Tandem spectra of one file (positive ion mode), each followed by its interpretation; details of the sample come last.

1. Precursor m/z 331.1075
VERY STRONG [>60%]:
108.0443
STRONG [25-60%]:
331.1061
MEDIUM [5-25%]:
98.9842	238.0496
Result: Likely formula C20H14N2O3 ([M+H]+, ion C20H15N2O3+). Confidence 0.92. RT = 1.1 min.
Peaks: 331.1061 = C20H15N2O3+ precursor | 238.0496 = C14H8NO3+ (C6H7N lost) | 108.0443 = C6H6NO+

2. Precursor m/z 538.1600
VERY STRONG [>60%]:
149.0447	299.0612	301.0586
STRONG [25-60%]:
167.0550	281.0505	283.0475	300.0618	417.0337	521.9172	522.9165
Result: No annotation. RT = 1.6 min

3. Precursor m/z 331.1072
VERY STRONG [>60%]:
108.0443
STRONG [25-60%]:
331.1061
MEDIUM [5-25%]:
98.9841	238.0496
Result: Likely formula C20H14N2O3 ([M+H]+, ion C20H15N2O3+). Confidence 0.92. RT = 2.2 min.
Peaks: 331.1061 = C20H15N2O3+ precursor | 238.0496 = C14H8NO3+ (C6H7N lost) | 108.0443 = C6H6NO+

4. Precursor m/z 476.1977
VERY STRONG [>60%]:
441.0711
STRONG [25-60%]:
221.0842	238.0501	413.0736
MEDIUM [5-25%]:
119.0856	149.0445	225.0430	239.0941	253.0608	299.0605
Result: No annotation. RT = 2.6 min

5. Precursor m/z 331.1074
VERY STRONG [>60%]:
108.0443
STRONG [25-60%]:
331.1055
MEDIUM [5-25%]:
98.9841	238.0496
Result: Likely formula C20H14N2O3 ([M+H]+, ion C20H15N2O3+). Confidence 0.92. RT = 3.2 min.
Peaks: 331.1055 = C20H15N2O3+ precursor | 238.0496 = C14H8NO3+ (C6H7N lost) | 108.0443 = C6H6NO+

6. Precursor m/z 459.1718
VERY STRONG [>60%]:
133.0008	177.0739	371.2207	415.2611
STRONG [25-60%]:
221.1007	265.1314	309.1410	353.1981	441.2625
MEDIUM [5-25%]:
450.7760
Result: Unknown. RT = 3.9 min

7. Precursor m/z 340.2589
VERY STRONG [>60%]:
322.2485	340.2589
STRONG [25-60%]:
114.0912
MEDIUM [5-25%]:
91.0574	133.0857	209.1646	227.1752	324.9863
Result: Likely formula C18H33N3O3 ([M+H]+, ion C18H34N3O3+). Confidence 0.79. RT = 4.4 min.
Candidates for C18H33N3O3 [M+H]+, with the chance of each: 49% O=C1CCCCCNC(=O)CCCCCNC(=O)CCCCCN1 | 5% 1-[4,6-bis(1-hydroxypentyl)-1,3,5-triazin-2-yl]pentan-1-ol, CCCCC(O)c1nc(C(O)CCCC)nc(C(O)CCCC)n1 | 46% none of these
Peaks: 340.2589 = C18H34N3O3+ precursor | 322.2485 = C18H32N3O2+ (H2O lost) | 227.1752 = C12H23N2O2+ | 209.1646 = C12H21N2O+ | 114.0912 = C6H12NO+

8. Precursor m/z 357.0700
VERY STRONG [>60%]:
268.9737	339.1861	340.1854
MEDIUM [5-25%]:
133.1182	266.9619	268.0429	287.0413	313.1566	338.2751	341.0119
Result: No annotation. RT = 4.8 min

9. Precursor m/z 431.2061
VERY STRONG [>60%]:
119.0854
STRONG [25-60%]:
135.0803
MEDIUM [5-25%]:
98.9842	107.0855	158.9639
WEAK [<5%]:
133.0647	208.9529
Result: Composition C24H31O7+; not identified further. Confidence 0.98. RT = 7.7 min.
Peaks: 135.0803 = C9H11O+ | 133.0647 = C9H9O+ | 119.0854 = C9H11+ | 107.0855 = C8H11+

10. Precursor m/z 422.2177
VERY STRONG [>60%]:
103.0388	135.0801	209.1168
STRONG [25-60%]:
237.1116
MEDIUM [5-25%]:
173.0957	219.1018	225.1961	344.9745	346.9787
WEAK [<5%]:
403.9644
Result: Likely formula C22H28O7 ([M+NH4]+, ion C22H32NO7+). Likely class: Benzene and substituted derivatives. Confidence 0.96. RT = 7.7 min.
Candidates for C22H28O7 [M+NH4]+, with the chance of each: 19% CC(C)(c1ccc(OCC(O)CO)cc1)c1ccc(OCC(O)COC=O)cc1 (in silico) | 3% CC(C)(c1ccc(OCC(O)CO)cc1)c1ccc(OCC(CO)OC=O)cc1 (in silico) | 78% none of these
Peaks: 237.1116 = C13H17O4+ | 219.1018 = C13H15O3+ | 209.1168 = C12H17O3+ | 173.0957 = C12H13O+ | 135.0801 = C9H11O+ | 103.0388 = C4H7O3+

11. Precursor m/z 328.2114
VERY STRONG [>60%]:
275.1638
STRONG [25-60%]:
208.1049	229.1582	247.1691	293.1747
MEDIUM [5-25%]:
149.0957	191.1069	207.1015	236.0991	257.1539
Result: Likely formula C17H26O5 ([M+NH4]+, ion C17H30NO5+). Confidence 0.97. RT = 9.0 min.
Candidates for C17H26O5 [M+NH4]+, with the chance of each: 6% Cytosporin C, CCCCCC1=C(C=O)C2OC(C)(C)C(O)CC23OC3C1O | 4% CCCCC12CCC3C(C)CCC4CC(=O)OC(O1)C43OO2 | 90% none of these
Peaks: 293.1747 = C17H25O4+ (H2O + NH3 lost) | 275.1638 = C17H23O3+ (2 H2O + NH3 lost) | 257.1539 = C17H21O2+ (H9NO3 lost) | 247.1691 = C16H23O2+ (CH7NO3 lost) | 229.1582 = C16H21O+ (CH9NO4 lost) | 149.0957 = C10H13O+

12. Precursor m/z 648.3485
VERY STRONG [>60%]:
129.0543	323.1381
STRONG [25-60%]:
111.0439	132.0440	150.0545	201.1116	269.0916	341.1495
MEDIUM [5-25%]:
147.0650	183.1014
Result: Likely formula C33H46N2O10 ([M+NH4]+, ion C33H50N3O10+). Likely class: Benzene and substituted derivatives. Confidence 0.94. RT = 9.0 min.
Peaks: 341.1495 = C19H21N2O4+ | 323.1381 = C19H19N2O3+ | 269.0916 = C15H13N2O3+ | 201.1116 = C10H17O4+ | 183.1014 = C10H15O3+ | 150.0545 = C8H8NO2+ | 147.0650 = C6H11O4+ | 132.0440 = C8H6NO+ | 129.0543 = C6H9O3+ | 111.0439 = C6H7O2+

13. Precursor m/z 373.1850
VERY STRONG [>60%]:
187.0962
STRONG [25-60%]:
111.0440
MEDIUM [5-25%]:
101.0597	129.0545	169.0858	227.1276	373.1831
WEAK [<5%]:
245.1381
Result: Composition C18H29O8+; not identified further. Confidence 0.96. RT = 9.1 min.
Peaks: 373.1831 = C18H29O8+ precursor | 245.1381 = C12H21O5+ | 227.1276 = C12H19O4+ | 187.0962 = C9H15O4+ | 169.0858 = C9H13O3+ | 129.0545 = C6H9O3+ | 111.0440 = C6H7O2+ | 101.0597 = C5H9O2+

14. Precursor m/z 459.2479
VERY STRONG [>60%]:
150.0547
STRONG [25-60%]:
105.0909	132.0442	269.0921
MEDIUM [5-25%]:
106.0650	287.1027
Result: Likely formula C25H34N2O6 ([M+H]+, ion C25H35N2O6+). Likely class: Benzene and substituted derivatives. Confidence 0.95. RT = 9.3 min.
Candidates for C25H34N2O6 [M+H]+, with the chance of each: 9% CC(C)(CO)COC(=O)Nc1ccc(Cc2ccc(NC(=O)OCC(C)(C)CO)cc2)cc1 (in silico) | 3% O=C(Nc1ccc(Cc2ccc(NC(=O)OCCCCCO)cc2)cc1)OCCCCCO (in silico) | 88% none of these
Peaks: 287.1027 = C15H15N2O4+ | 269.0921 = C15H13N2O3+ | 150.0547 = C8H8NO2+ | 132.0442 = C8H6NO+ | 106.0650 = C7H8N+ | 105.0909 = C5H13O2+

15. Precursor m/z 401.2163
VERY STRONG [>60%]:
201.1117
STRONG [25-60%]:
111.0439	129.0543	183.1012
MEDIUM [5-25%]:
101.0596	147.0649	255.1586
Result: Composition C20H33O8+; not identified further. Likely class: Carboxylic acids and derivatives. Confidence 1.00. RT = 9.5 min.
Peaks: 255.1586 = C14H23O4+ | 201.1117 = C10H17O4+ | 183.1012 = C10H15O3+ | 147.0649 = C6H11O4+ | 129.0543 = C6H9O3+ | 111.0439 = C6H7O2+ | 101.0596 = C5H9O2+

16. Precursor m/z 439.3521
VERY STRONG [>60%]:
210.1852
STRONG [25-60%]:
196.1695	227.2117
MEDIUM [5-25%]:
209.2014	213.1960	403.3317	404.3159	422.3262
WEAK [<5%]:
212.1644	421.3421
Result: Composition C25H47N2O4+; not identified further. Confidence 0.94. RT = 9.5 min.
Peaks: 422.3262 = C25H44NO4+ (NH3 lost) | 421.3421 = C25H45N2O3+ (H2O lost) | 404.3159 = C25H42NO3+ (H2O + NH3 lost) | 403.3317 = C25H43N2O2+ (2 H2O lost) | 227.2117 = C13H27N2O+ | 213.1960 = C12H25N2O+ | 212.1644 = C12H22NO2+ | 210.1852 = C13H24NO+ | 209.2014 = C13H25N2+ | 196.1695 = C12H22NO+

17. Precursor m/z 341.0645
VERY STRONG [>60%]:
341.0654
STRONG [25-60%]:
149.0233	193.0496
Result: Composition C18H13O7+; not identified further. Likely class: Carboxylic acids and derivatives. Confidence 0.99. RT = 10.1 min.
Peaks: 341.0654 = C18H13O7+ precursor | 193.0496 = C10H9O4+ | 149.0233 = C8H5O3+

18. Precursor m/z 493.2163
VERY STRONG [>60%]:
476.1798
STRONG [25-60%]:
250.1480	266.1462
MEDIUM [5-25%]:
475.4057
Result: Unknown. RT = 10.2 min

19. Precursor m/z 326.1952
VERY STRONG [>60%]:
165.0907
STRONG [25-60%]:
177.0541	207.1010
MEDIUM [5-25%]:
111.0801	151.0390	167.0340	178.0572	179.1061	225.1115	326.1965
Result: Composition C17H28NO5+; not identified further. Confidence 0.95. RT = 10.2 min.
Peaks: 326.1965 = C17H28NO5+ precursor | 225.1115 = C12H17O4+ | 207.1010 = C12H15O3+ | 179.1061 = C11H15O2+ | 177.0541 = C10H9O3+ | 167.0340 = C8H7O4+ | 165.0907 = C10H13O2+ | 151.0390 = C8H7O3+ | 111.0801 = C7H11O+

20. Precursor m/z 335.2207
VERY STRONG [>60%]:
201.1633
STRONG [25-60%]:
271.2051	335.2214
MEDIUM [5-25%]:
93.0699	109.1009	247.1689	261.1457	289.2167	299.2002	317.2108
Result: Composition C20H31O4+; not identified further. Confidence 1.00. RT = 10.3 min.
Peaks: 335.2214 = C20H31O4+ precursor | 317.2108 = C20H29O3+ (H2O lost) | 299.2002 = C20H27O2+ (2 H2O lost) | 289.2167 = C19H29O2+ (CH2O2 lost) | 271.2051 = C19H27O+ (CH2O2 + H2O lost) | 247.1689 = C16H23O2+ (C4H8O2 lost) | 201.1633 = C15H21+ | 109.1009 = C8H13+ | 93.0699 = C7H9+

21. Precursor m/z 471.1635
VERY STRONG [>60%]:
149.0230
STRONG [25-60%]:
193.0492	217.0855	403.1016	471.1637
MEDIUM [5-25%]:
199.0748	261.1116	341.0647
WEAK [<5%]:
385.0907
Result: Best ion formula, uncertain: C25H27O9+. Another ion of the same compound would help confirm this. Confidence 0.77. RT = 10.6 min.
Peaks: 471.1637 = C25H27O9+ precursor | 403.1016 = C20H19O9+ (C5H8 lost) | 385.0907 = C20H17O8+ (C5H10O lost) | 341.0647 = C18H13O7+ | 261.1116 = C15H17O4+ | 217.0855 = C13H13O3+ | 199.0748 = C13H11O2+ | 193.0492 = C10H9O4+ | 149.0230 = C8H5O3+

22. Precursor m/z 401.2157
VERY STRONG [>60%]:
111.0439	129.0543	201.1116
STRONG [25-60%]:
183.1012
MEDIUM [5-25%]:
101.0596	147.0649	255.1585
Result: Composition C20H33O8+; not identified further. Likely class: Carboxylic acids and derivatives. Confidence 1.00. RT = 10.6 min.
Peaks: 255.1585 = C14H23O4+ | 201.1116 = C10H17O4+ | 183.1012 = C10H15O3+ | 147.0649 = C6H11O4+ | 129.0543 = C6H9O3+ | 111.0439 = C6H7O2+ | 101.0596 = C5H9O2+

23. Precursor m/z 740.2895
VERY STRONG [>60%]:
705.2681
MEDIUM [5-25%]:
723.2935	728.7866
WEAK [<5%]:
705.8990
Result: No confident match or formula. RT = 11.1 min

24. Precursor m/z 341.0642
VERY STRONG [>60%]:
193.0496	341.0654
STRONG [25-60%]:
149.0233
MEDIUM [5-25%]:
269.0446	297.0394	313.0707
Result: Composition C18H13O7+; not identified further. Confidence 0.98. RT = 11.6 min.
Candidates for C18H14O8 [M+H-H2O]+, with the chance of each: 35% O=C(O)c1ccccc1C(=O)OCCOC(=O)c1ccccc1C(=O)O | 65% none of these
Peaks: 341.0654 = C18H13O7+ precursor | 313.0707 = C17H13O6+ (CO lost) | 297.0394 = C16H9O6+ (C2H4O lost) | 269.0446 = C15H9O5+ (C3H4O2 lost) | 193.0496 = C10H9O4+ | 149.0233 = C8H5O3+

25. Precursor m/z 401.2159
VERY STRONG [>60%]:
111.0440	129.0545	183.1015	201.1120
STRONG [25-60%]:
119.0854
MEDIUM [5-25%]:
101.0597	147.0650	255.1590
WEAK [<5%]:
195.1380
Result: Composition C20H33O8+; not identified further. Likely class: Carboxylic acids and derivatives. Confidence 1.00. RT = 11.7 min.
Peaks: 255.1590 = C14H23O4+ | 201.1120 = C10H17O4+ | 195.1380 = C12H19O2+ | 183.1015 = C10H15O3+ | 147.0650 = C6H11O4+ | 129.0545 = C6H9O3+ | 119.0854 = C9H11+ | 111.0440 = C6H7O2+ | 101.0597 = C5H9O2+

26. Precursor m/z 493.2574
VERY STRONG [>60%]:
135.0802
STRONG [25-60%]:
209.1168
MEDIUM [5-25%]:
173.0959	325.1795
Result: Composition C30H37O6+; not identified further. Likely class: Benzene and substituted derivatives. Confidence 0.99. RT = 12.3 min.
Peaks: 325.1795 = C21H25O3+ | 209.1168 = C12H17O3+ | 173.0959 = C12H13O+ | 135.0802 = C9H11O+

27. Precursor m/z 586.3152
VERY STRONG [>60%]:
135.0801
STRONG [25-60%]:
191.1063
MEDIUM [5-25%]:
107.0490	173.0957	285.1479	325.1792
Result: Likely formula C36H40O6 ([M+NH4]+, ion C36H44NO6+). Likely class: Benzene and substituted derivatives. Confidence 0.94. RT = 12.7 min.
Candidates for C36H40O6 [M+NH4]+, with the chance of each: 22% CC(C)(c1ccc(O)cc1)c1ccc(OCC(O)COc2ccc(C(C)(C)c3ccc(OCC4CO4)cc3)cc2)cc1 | 22% CC1(C)c2ccc(cc2)OCC(O)COc2ccc(cc2)C(C)(C)c2ccc(cc2)OCC(O)COc2ccc1cc2 | 56% none of these
Peaks: 325.1792 = C21H25O3+ | 285.1479 = C18H21O3+ | 191.1063 = C12H15O2+ | 173.0957 = C12H13O+ | 135.0801 = C9H11O+ | 107.0490 = C7H7O+

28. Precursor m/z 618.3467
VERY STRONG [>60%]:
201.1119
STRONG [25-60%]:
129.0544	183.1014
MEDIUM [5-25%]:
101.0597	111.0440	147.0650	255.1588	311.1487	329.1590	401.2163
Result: (AA-BD)3 cyclic, O=C1CCCCC(=O)OCCCCOC(=O)CCCCC(=O)OCCCCOC(=O)CCCCC(=O)OCCCCO1 or a close isomer (C30H48O12, [M+NH4]+). Likely class: Carboxylic acids and derivatives. Confidence 0.93. RT = 13.1 min.
Candidates for C30H48O12 [M+NH4]+, with the chance of each: 41% (AA-BD)3 cyclic, O=C1CCCCC(=O)OCCCCOC(=O)CCCCC(=O)OCCCCOC(=O)CCCCC(=O)OCCCCO1 | 59% none of these
Peaks: 401.2163 = C20H33O8+ | 329.1590 = C16H25O7+ | 311.1487 = C16H23O6+ | 255.1588 = C14H23O4+ | 201.1119 = C10H17O4+ | 183.1014 = C10H15O3+ | 147.0650 = C6H11O4+ | 129.0544 = C6H9O3+ | 111.0440 = C6H7O2+ | 101.0597 = C5H9O2+

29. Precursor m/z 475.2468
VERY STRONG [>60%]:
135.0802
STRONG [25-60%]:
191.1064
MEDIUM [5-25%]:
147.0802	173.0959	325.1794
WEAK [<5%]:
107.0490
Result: Best ion formula, uncertain: C30H35O5+. Confidence 0.68. RT = 13.2 min.
Peaks: 325.1794 = C21H25O3+ | 191.1064 = C12H15O2+ | 173.0959 = C12H13O+ | 147.0802 = C10H11O+ | 135.0802 = C9H11O+ | 107.0490 = C7H7O+

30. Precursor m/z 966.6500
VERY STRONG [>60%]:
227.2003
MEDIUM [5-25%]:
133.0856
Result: Likely formula C46H92O19 ([M+NH4]+, ion C46H96NO19+). Confidence 0.92. RT = 13.4 min.
Candidates for C46H92O19 [M+NH4]+, with the chance of each: 19% CCCCCCCCCCCC(=O)OCCOCCOCCOCCOCCOCCOCCOCCOCCOCCOCCOCCOCCOCCOCCOCCOCCO (in silico) | 81% none of these
Peaks: 227.2003 = C14H27O2+ | 133.0856 = C6H13O3+

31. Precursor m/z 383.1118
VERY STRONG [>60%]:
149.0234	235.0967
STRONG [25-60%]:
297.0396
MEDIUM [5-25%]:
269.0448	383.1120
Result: Best ion formula, uncertain: C21H19O7+. Confidence 0.64. RT = 13.7 min.
Peaks: 383.1120 = C21H19O7+ precursor | 297.0396 = C16H9O6+ (C5H10O lost) | 269.0448 = C15H9O5+ | 235.0967 = C13H15O4+ | 149.0234 = C8H5O3+

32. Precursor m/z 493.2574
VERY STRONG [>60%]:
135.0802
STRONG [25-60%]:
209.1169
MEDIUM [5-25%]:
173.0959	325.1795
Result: Composition C30H37O6+; not identified further. Likely class: Benzene and substituted derivatives. Confidence 0.99. RT = 14.1 min.
Peaks: 325.1795 = C21H25O3+ | 209.1169 = C12H17O3+ | 173.0959 = C12H13O+ | 135.0802 = C9H11O+

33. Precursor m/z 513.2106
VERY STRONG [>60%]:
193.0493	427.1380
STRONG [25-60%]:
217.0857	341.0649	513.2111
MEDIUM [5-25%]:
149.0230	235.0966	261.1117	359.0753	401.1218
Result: Best ion formula, uncertain: C28H33O9+. Confidence 0.56. RT = 14.3 min.
Peaks: 513.2111 = C28H33O9+ precursor | 427.1380 = C23H23O8+ (C5H10O lost) | 401.1218 = C21H21O8+ | 359.0753 = C18H15O8+ | 341.0649 = C18H13O7+ | 261.1117 = C15H17O4+ | 235.0966 = C13H15O4+ | 217.0857 = C13H13O3+ | 193.0493 = C10H9O4+ | 149.0230 = C8H5O3+

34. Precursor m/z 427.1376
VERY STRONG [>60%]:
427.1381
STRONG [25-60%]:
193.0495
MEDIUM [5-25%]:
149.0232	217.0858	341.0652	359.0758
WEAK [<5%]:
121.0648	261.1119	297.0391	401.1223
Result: Best ion formula, uncertain: C23H23O8+. Confidence 0.82. RT = 14.6 min.
Peaks: 427.1381 = C23H23O8+ precursor | 401.1223 = C21H21O8+ (C2H2 lost) | 359.0758 = C18H15O8+ (C5H8 lost) | 341.0652 = C18H13O7+ (C5H10O lost) | 297.0391 = C16H9O6+ | 261.1119 = C15H17O4+ | 217.0858 = C13H13O3+ | 193.0495 = C10H9O4+ | 149.0232 = C8H5O3+ | 121.0648 = C8H9O+

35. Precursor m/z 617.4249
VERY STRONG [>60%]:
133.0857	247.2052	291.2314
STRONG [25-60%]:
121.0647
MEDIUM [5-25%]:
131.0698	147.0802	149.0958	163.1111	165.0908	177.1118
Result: Level 3: C33H60O10 | [M+H]+ | Nonoxynol-9 or isomer | C(COCCOCCOCCOCCOCCOc1ccc(CCCCCCCCC)cc1)OCCOCCOCCO. Compound class: Benzenoids > Phenol ethers. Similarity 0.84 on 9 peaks. RT = 14.7 min.
Peaks: 291.2314 = C19H31O2+ | 247.2052 = C17H27O+ | 177.1118 = C8H17O4+ | 165.0908 = C10H13O2+ | 149.0958 = C10H13O+ | 147.0802 = C10H11O+ | 133.0857 = C6H13O3+ | 121.0647 = C8H9O+

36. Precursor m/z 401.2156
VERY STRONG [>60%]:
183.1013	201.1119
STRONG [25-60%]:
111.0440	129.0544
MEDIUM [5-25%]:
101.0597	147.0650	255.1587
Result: Composition C20H33O8+; not identified further. Likely class: Carboxylic acids and derivatives. Confidence 1.00. RT = 15.4 min.
Peaks: 255.1587 = C14H23O4+ | 201.1119 = C10H17O4+ | 183.1013 = C10H15O3+ | 147.0650 = C6H11O4+ | 129.0544 = C6H9O3+ | 111.0440 = C6H7O2+ | 101.0597 = C5H9O2+

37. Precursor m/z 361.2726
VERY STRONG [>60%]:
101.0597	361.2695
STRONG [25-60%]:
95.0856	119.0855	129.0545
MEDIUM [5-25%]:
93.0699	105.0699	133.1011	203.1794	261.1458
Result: Level 4: C23H36O3 | [M+H]+. RT = 15.8 min.
Peaks: 361.2695 = C23H37O3+ precursor | 203.1794 = C15H23+ | 133.1011 = C10H13+ | 129.0545 = C6H9O3+ | 119.0855 = C9H11+ | 105.0699 = C8H9+ | 101.0597 = C5H9O2+ | 95.0856 = C7H11+ | 93.0699 = C7H9+

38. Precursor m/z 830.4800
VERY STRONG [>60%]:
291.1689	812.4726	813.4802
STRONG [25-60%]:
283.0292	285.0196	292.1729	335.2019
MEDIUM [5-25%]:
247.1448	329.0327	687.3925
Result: Unknown. RT = 16.0 min

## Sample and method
Organism: Homo sapiens
Mass spectrometer: LTQ Orbitrap Velos
Preparation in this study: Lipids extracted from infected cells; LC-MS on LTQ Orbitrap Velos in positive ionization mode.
Treatment: icSARS-CoV infection
Material: cells
Dose: MOI 5
Time: 48 h post-infection
Method: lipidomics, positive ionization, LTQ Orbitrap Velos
Strain: 2B4
Title: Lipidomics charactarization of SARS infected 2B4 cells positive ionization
